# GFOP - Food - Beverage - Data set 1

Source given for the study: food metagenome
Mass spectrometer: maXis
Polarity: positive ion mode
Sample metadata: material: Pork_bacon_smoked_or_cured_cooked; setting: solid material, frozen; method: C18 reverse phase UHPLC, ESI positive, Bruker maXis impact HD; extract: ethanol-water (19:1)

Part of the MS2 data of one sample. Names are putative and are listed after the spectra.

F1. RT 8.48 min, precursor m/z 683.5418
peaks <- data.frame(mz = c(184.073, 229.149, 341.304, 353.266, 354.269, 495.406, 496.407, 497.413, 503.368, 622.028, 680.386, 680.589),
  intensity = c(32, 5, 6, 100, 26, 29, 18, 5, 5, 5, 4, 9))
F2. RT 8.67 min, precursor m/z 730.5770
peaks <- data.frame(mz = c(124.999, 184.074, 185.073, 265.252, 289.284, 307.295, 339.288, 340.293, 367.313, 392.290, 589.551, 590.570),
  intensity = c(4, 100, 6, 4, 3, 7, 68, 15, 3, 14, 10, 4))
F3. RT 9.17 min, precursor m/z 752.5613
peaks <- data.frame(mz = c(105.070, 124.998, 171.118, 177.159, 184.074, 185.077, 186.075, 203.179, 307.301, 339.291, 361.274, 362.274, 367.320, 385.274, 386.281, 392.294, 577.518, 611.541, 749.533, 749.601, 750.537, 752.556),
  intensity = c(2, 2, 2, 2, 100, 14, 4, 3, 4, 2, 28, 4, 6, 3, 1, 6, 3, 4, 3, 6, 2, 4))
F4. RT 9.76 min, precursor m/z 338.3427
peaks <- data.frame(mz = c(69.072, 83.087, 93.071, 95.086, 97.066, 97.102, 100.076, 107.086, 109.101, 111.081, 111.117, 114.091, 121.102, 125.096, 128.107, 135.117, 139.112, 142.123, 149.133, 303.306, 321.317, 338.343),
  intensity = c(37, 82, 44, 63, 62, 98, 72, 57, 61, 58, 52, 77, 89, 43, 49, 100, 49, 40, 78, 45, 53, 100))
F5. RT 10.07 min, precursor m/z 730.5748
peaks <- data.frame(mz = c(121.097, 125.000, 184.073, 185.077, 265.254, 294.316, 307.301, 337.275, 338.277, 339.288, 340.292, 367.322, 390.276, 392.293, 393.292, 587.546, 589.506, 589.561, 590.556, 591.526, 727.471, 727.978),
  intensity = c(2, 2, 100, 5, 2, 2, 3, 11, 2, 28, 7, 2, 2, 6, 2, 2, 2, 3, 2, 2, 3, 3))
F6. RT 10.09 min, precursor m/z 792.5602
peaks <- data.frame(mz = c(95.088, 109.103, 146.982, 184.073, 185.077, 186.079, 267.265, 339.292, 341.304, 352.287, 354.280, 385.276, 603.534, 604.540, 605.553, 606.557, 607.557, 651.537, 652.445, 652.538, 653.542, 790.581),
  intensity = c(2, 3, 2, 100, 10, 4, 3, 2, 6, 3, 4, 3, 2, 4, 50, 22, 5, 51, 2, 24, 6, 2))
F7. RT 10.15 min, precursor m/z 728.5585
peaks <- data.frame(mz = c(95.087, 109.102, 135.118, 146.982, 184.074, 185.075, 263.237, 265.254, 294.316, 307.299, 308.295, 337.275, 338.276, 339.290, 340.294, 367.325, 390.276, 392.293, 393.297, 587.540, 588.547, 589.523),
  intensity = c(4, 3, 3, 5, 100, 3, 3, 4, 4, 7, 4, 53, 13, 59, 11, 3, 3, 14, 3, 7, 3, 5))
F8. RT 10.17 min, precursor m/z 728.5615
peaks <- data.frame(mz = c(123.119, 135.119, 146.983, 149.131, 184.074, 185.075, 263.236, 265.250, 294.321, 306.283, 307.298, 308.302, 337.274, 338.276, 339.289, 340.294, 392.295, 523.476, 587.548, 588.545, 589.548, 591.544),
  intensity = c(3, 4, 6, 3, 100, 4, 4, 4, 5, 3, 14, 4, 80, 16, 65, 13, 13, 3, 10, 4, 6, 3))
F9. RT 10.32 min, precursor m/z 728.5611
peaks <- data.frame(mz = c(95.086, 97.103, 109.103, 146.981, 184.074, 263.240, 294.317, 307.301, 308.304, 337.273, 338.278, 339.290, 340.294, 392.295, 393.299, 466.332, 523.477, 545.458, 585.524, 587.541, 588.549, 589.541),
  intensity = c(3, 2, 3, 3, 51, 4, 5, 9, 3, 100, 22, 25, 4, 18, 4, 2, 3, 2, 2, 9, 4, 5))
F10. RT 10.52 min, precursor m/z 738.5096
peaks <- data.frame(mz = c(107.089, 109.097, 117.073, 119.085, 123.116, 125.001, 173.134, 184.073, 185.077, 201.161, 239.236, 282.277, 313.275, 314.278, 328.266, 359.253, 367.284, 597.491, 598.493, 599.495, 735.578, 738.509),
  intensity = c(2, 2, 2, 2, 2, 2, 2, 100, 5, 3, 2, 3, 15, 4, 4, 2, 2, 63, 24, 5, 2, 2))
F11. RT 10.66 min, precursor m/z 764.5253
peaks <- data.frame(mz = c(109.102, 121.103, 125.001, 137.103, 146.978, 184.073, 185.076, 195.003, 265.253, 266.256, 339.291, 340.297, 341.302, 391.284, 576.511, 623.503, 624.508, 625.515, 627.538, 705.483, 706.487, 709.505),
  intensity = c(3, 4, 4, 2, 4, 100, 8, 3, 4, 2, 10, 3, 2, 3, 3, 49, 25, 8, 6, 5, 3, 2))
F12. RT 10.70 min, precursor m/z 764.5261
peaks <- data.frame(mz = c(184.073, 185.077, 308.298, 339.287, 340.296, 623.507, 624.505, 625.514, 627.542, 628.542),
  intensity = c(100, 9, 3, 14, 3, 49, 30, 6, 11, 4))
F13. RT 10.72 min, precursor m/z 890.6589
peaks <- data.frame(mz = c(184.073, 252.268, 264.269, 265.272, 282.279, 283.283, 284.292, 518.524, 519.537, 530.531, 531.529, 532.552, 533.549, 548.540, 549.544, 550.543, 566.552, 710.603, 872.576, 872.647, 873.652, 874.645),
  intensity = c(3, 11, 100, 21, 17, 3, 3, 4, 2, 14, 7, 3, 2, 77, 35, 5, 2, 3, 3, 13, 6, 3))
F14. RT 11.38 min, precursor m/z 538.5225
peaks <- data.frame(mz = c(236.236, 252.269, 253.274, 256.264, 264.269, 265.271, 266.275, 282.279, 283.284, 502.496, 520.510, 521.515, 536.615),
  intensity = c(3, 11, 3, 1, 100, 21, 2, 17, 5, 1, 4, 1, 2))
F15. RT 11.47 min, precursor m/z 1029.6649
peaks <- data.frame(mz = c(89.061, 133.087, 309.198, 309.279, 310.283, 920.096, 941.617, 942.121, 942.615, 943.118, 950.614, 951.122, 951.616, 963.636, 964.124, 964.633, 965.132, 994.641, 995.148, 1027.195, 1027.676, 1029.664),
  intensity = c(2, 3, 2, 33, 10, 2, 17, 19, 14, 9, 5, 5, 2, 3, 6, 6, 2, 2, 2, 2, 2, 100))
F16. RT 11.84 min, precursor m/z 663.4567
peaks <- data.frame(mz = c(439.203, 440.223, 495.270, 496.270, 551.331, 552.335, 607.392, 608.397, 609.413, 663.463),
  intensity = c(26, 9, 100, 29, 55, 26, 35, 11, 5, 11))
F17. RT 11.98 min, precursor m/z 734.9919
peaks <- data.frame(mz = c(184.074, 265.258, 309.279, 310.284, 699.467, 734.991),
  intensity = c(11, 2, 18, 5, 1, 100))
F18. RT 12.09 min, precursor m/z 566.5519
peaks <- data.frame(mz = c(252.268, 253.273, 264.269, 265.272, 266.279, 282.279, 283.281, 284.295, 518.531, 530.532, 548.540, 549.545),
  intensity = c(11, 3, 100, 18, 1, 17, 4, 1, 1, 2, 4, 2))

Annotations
F1 (683.5418): Unassigned.
F2 (730.5770): Ion formula C41H81NO7P+; adduct and structure open. Class: Glycerophospholipids.
Peaks:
265.252 C18H33O+
307.295 C21H39O+
339.288 C21H39O3+
589.551 C39H73O3+ (C2H8NO4P lost)
F3 (752.5613): Ion formula C43H79NO7P+; adduct and structure open. Class: Glycerophospholipids.
Peaks:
361.274 C23H37O3+
367.320 C23H43O3+
752.556 C43H79NO7P+ (precursor)
F4 (338.3427): Ion formula C22H44NO+; adduct and structure open. Class: Fatty Acyls. Estimated probability 1.00.
Peaks:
83.087 C6H11+
93.071 C7H9+
95.086 C7H11+
97.066 C6H9O+
97.102 C7H13+
100.076 C5H10NO+
107.086 C8H11+
109.101 C8H13+
111.081 C7H11O+
111.117 C8H15+
114.091 C6H12NO+
121.102 C9H13+
125.096 C8H13O+
128.107 C7H14NO+
135.117 C10H15+
139.112 C9H15O+ (C13H29N lost)
142.123 C8H16NO+ (C14H28 lost)
149.133 C11H17+ (C11H27NO lost)
303.306 C22H39+ (H2O + NH3 lost)
321.317 C22H41O+ (NH3 lost)
338.343 C22H44NO+ (precursor)
F5 (730.5748): Ion formula C41H81NO7P+; adduct and structure open. Class: Glycerophospholipids. Estimated probability 1.00.
Peaks:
337.275 C21H37O3+
339.288 C21H39O3+
F6 (792.5602): Ion formula C45H79NO8P+; adduct and structure open. Class: Glycerophospholipids.
Peaks:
341.304 C21H41O3+
605.553 C39H73O4+ (C6H6NO4P lost)
651.537 C43H71O4+ (C2H8NO4P lost)
F7 (728.5585): Ion formula C41H79NO7P+; adduct and structure open. Class: Glycerophospholipids. Estimated probability 1.00.
Peaks:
146.982 C4H4O4P+
294.316 C20H40N+
307.299 C21H39O+
308.295 C20H38NO+
337.275 C21H37O3+
339.290 C21H39O3+
587.540 C39H71O3+ (C2H8NO4P lost)
589.523 C38H69O4+ (C3H10NO3P lost)
F8 (728.5615): Ion formula C41H79NO7P+; adduct and structure open. Class: Glycerophospholipids. Estimated probability 0.94.
Peaks:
146.983 C4H4O4P+
263.236 C18H31O+
307.298 C21H39O+
337.274 C21H37O3+
339.289 C21H39O3+
587.548 C36H76O3P+ (C5H3NO4 lost)
F9 (728.5611): Ion formula C41H79NO7P+; adduct and structure open. Class: Glycerophospholipids.
Peaks:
294.317 C20H40N+
307.301 C21H39O+
337.273 C21H37O3+
339.290 C21H39O3+
587.541 C39H71O3+ (C2H8NO4P lost)
F10 (738.5096): Ion formula C41H73NO8P+; adduct and structure open. Class: Glycerophospholipids. Estimated probability 0.99.
Peaks:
313.275 C19H37O3+
597.491 C39H65O4+ (C2H8NO4P lost)
738.509 C41H73NO8P+ (precursor)
F11 (764.5253): Ion formula C43H75NO8P+; adduct and structure open. Class: Glycerophospholipids.
Peaks:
265.253 C18H33O+
623.503 C41H67O4+ (C2H8NO4P lost)
624.508 C37H71NO4P+ (C6H4O4 lost)
627.538 C41H71O4+ (C2H4NO4P lost)
705.483 C41H70O7P+ (C2H5NO lost)
F12 (764.5261): Ion formula C43H75NO8P+; adduct and structure open. Class: Glycerophospholipids.
Peaks:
184.073 C5H15NO4P+
339.287 C21H39O3+
623.507 C41H67O4+ (C2H8NO4P lost)
624.505 C37H71NO4P+ (C6H4O4 lost)
F13 (890.6589): Ion C48H92NO13+, likely [M+H]+ of C48H91NO13; structure open. Class: Sphingolipids.
Peaks:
252.268 C17H34N+
264.269 C18H34N+
282.279 C18H36NO+
518.524 C35H68NO+
530.531 C36H68NO+
548.540 C36H70NO2+
872.647 C48H90NO12+ (H2O lost)
F14 (538.5225): Cer 18:1;O2/16:0, C34H67NO3, [M+H]+ (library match). Class: ceramide.
Peaks:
252.269 C17H34N+
256.264 C16H34NO+
264.269 C18H34N+
282.279 C18H36NO+
502.496 C34H64NO+ (2 H2O lost)
F15 (1029.6649): No confident match or formula.
F16 (663.4567): [M+H]+, C42H63O4P, CC(C)(C)c1ccc(OP(=O)(Oc2ccc(C(C)(C)C)cc2C(C)(C)C)Oc2ccc(C(C)(C)C)cc2C(C)(C)C)c(C(C)(C)C)c1, Tris(2,4-di-tert-butylphenyl)phosphate [level 2]. Compound class: Organic acids and derivatives / Organic phosphoric acids and derivatives.
Peaks:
439.203 C26H32O4P+
495.270 C30H40O4P+ (C12H24 lost)
551.331 C34H48O4P+ (C8H16 lost)
607.392 C38H56O4P+ (C4H8 lost)
F17 (734.9919): No annotation.
F18 (566.5519): [M+H]+ of Cer 18:1;O2/18:0, C36H71NO3 (rule-based lipid annotation).
Peaks:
252.268 C17H34N+
264.269 C18H34N+
282.279 C18H36NO+
548.540 C36H70NO2+ (H2O lost)
